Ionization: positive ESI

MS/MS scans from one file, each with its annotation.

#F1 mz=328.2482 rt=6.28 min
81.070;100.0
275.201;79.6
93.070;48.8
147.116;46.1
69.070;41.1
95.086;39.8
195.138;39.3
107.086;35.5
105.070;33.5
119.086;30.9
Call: The ion is C18H34NO4+. Confidence 1.00.

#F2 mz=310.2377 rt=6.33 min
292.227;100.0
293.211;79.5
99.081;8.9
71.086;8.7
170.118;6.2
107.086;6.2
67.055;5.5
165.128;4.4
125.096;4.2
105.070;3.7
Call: The ion is C18H32NO3+. This ion alone may not settle the call. Confidence 0.95.

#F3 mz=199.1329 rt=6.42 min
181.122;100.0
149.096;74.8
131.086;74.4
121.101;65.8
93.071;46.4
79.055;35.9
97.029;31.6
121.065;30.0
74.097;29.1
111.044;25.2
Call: C11H19O3+; most likely C11H18O3 as [M+H]+. No structure assigned. Confidence 0.95.

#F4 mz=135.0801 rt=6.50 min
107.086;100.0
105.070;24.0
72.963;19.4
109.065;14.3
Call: The ion is C9H11O+. Likely class: Benzene and substituted derivatives. Possibly formed in the source. Confidence 1.00.

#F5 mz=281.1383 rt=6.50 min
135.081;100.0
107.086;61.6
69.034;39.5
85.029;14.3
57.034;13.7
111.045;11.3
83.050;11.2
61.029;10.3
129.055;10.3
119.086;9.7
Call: The ion is C15H21O5+. Confidence 1.00.
Structure candidates for C15H22O6 [M+H-H2O]+, most likely first: Cc1ccc(C2OC(CO)C(O)C(C(O)CO)O2)cc1C 0.27 | Cc1ccc(C2OCC(O)C(C(O)C(O)CO)O2)cc1C 0.09 | Cc1ccc(C2OCC(O)C(C(O)C(O)CO)O2)c(C)c1 0.07 | not listed 0.57

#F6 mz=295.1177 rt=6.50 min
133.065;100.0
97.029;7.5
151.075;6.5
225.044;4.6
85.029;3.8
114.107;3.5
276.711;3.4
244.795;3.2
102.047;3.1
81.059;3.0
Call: The ion is C15H19O6+. Confidence 1.00.

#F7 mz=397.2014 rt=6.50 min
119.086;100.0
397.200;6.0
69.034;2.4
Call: The ion is C24H29O5+. Confidence 0.96.
Structure candidates for C24H30O6 [M+H-H2O]+, most likely first: Dimethyldibenzylidene sorbitol, Cc1ccc(C2OC3COC(c4ccc(C)c(C)c4)OC3C(C(O)CO)O2)cc1C 0.21 | Cc1ccc(C)c(C2OC3COC(c4cc(C)ccc4C)OC3C(C(O)CO)O2)c1 0.07 | not listed 0.72

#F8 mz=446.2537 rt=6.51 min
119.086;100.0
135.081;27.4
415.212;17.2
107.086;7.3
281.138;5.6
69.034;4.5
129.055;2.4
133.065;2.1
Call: The ion is C25H36NO6+. Confidence 1.00.

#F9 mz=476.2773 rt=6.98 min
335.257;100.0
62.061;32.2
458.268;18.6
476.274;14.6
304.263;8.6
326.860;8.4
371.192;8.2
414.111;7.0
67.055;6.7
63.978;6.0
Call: [M+H]+ of LPE 18:3, C23H42NO7P (rule-based lipid annotation).

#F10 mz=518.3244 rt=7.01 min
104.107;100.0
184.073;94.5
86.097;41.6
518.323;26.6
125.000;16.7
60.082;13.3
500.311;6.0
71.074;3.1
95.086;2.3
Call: Level 3: LPC 18:3 | C26H48NO7P | [M+H]+.

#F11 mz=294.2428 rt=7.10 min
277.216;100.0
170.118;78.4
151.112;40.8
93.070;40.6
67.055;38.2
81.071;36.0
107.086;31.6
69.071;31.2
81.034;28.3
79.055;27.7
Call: The ion is C18H32NO2+. Confidence 0.98.

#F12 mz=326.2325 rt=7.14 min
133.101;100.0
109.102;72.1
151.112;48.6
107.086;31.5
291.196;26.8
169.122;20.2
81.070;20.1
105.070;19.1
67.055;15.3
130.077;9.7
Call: C18H32NO4+; most likely C18H28O4 as [M+NH4]+. No structure assigned. Confidence 0.92.

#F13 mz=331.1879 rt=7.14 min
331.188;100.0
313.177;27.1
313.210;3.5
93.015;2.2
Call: C18H28NaO4+; most likely C18H28O4 as [M+Na]+. No structure assigned. This ion alone may not settle the call. Confidence 0.90.

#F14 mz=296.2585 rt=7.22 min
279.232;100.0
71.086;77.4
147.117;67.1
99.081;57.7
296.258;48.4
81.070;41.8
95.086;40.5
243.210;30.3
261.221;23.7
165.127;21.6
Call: The ion is C18H34NO2+. Confidence 0.99.

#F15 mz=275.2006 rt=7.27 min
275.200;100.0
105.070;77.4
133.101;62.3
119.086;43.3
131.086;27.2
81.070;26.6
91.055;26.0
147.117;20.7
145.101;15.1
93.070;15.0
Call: The ion is C18H27O2+. Likely class: Fatty Acyls. Confidence 1.00.

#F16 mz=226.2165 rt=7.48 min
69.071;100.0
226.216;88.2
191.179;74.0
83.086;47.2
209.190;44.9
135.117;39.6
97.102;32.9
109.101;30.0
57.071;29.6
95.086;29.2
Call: The ion is C14H28NO+. Confidence 1.00.

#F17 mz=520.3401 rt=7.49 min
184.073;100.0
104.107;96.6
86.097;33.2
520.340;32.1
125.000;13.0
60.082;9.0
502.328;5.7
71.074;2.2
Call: lysophosphatidylcholine; LPC 18:2; C26H50NO7P; [M+H]+.

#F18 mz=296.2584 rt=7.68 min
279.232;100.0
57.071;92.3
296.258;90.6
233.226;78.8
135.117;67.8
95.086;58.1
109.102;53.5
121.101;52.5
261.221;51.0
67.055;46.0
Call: The ion is C18H34NO2+. Confidence 1.00.

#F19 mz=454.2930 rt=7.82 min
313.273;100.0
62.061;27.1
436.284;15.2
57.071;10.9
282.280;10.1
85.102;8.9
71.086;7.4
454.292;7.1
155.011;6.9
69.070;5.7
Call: [M+H]+ of LPE 16:0, C21H44NO7P (rule-based lipid annotation). Branching and the place of the chain on the backbone are not determined.

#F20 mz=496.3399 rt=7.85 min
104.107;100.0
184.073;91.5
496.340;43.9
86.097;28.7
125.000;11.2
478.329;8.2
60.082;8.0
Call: Lipid: LPC 16:0 (C24H50NO7P, [M+H]+).

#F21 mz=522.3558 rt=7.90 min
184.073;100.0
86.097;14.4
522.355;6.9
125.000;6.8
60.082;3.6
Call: The ion is C26H53NO7P+. Likely class: Glycerophospholipids. Confidence 1.00.

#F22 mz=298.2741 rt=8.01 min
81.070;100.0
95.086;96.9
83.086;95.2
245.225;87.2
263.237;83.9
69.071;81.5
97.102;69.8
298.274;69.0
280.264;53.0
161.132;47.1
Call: The ion is C18H36NO2+. Confidence 1.00.

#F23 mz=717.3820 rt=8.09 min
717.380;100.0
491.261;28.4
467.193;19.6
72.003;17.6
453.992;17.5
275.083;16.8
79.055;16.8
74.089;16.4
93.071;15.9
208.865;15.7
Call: No confident match or formula.

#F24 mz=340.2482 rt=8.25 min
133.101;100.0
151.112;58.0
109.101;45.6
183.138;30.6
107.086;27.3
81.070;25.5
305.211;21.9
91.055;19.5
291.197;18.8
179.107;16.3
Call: C19H34NO4+; most likely C19H30O4 as [M+NH4]+. No structure assigned. Confidence 0.92.

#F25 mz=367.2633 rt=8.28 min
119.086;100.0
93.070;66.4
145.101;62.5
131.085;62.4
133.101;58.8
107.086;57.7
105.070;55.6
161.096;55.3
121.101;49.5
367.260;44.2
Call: The ion is C25H35O2+. Confidence 0.99.
Structure candidates, most likely first: CC(C=O)=CC=CC=C(C)C=CC=C(C)C=CC1C(C)=CC(O)CC1(C)C as [M+H]+ 0.19 | CC(C=O)=CC=CC=C(C)C=CC=C(C)C=CC1(O)C(C)(C)CCCC1(C)O as [M+H-H2O]+ 0.08 | not listed 0.73

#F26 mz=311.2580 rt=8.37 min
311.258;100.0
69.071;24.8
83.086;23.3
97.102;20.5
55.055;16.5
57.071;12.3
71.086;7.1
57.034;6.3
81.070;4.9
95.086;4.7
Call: The ion is C19H35O3+. Likely class: Glycerolipids. Confidence 1.00.

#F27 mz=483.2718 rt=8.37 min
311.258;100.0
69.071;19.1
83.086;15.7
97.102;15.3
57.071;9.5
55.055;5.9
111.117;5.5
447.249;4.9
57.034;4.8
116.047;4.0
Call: C22H44O9P+; most likely C22H43O9P as [M+H]+. No structure assigned. Confidence 0.95.

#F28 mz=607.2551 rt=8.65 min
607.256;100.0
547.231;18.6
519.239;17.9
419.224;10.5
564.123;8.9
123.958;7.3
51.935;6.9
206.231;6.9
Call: No confident match or formula.

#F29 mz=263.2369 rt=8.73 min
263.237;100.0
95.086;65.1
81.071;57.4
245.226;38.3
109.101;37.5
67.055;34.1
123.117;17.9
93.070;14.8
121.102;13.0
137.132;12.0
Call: The ion is C18H31O+. Likely class: Fatty Acyls. Confidence 1.00.

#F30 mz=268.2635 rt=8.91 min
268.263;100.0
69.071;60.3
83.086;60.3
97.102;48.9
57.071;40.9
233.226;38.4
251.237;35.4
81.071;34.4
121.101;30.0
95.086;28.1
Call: The ion is C17H34NO+. Confidence 1.00.

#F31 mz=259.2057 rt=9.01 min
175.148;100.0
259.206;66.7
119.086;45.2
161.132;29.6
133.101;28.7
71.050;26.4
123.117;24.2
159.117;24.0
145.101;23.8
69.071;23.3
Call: The ion is C18H27O+. Likely class: Prenol lipids. Confidence 1.00.

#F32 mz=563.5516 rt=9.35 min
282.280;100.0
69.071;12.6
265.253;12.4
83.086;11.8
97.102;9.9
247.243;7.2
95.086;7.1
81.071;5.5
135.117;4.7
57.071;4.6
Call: The ion is C36H71N2O2+. Likely class: Fatty Acyls. Confidence 1.00.

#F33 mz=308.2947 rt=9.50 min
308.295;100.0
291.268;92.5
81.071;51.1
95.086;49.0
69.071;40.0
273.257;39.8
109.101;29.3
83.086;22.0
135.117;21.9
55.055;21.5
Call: The ion is C20H38NO+. Confidence 1.00.

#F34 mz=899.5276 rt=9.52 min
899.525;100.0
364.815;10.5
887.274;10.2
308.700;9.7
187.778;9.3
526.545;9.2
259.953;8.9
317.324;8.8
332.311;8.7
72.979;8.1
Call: Not annotated.

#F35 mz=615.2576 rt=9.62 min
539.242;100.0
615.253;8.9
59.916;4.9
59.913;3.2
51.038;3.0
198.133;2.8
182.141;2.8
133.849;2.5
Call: No annotation.

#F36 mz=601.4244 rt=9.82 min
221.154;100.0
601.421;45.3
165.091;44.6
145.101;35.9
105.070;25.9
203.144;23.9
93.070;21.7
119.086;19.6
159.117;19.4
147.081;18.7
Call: The ion is C40H57O4+. Likely class: Prenol lipids. Confidence 1.00.

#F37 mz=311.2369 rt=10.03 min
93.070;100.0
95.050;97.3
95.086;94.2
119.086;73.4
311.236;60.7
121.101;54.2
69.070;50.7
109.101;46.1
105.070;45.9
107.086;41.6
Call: The ion is C22H31O+. Confidence 0.99.
Structure candidates, most likely first: Desogestrel, C#CC1(O)CCC2C3CCC4=CCCCC4C3C(=C)CC21CC as [M+H]+ 0.07 | CC(C=CC=C(C)C1=CC2=C(C)CCCC2(C)CCC1)=CC=O as [M+H]+ 0.07 | CC(C=CC=C(C)C1=CC2=C(CCC1)CCCC2(C)C)=CC=O as [M+H]+ 0.06 | CC12Cc3cocc3CC1CCC1C2CCC2(C)C1CCC2(C)O as [M+H-H2O]+ 0.04 | not listed 0.76

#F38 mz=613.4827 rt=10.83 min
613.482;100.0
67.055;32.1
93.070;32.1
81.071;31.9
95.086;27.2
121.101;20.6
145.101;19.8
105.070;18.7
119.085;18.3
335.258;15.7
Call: C39H65O5+; most likely C39H64O5 as [M+H]+. No structure assigned. Likely class: Glycerolipids. Confidence 0.94.

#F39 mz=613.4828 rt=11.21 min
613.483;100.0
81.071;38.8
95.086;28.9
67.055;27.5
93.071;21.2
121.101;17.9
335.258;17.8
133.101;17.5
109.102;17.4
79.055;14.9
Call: C39H65O5+; most likely C39H64O5 as [M+H]+. No structure assigned. Confidence 0.97.

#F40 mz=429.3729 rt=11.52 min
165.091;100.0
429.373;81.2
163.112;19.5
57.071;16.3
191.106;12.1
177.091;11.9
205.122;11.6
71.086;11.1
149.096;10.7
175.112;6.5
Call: The ion is C29H49O2+. Likely class: Prenol lipids. Confidence 0.99.
Structure candidates, most likely first: Cc1c(C)c2c(c(C)c1O)C=CC(C)(CCCC(C)CCCC(C)CCCC(C)C)O2 as [M+H]+ 0.12 | Tocopherylquinone, CC1=C(C)C(=O)C(CCC(C)(O)CCCC(C)CCCC(C)CCCC(C)C)=C(C)C1=O as [M+H-H2O]+ 0.09 | Cc1c(C)c2c(c(C)c1O)CCC(C)(CCCC(C)CCCC(C)CCCC(C)(C)O)O2 as [M+H-H2O]+ 0.04 | 13-hydroxy-alpha-tocopherol, Cc1c(C)c2c(c(C)c1O)CCC(C)(CCCC(C)CCCC(C)CCCC(C)CO)O2 as [M+H-H2O]+ 0.03 | not listed 0.72
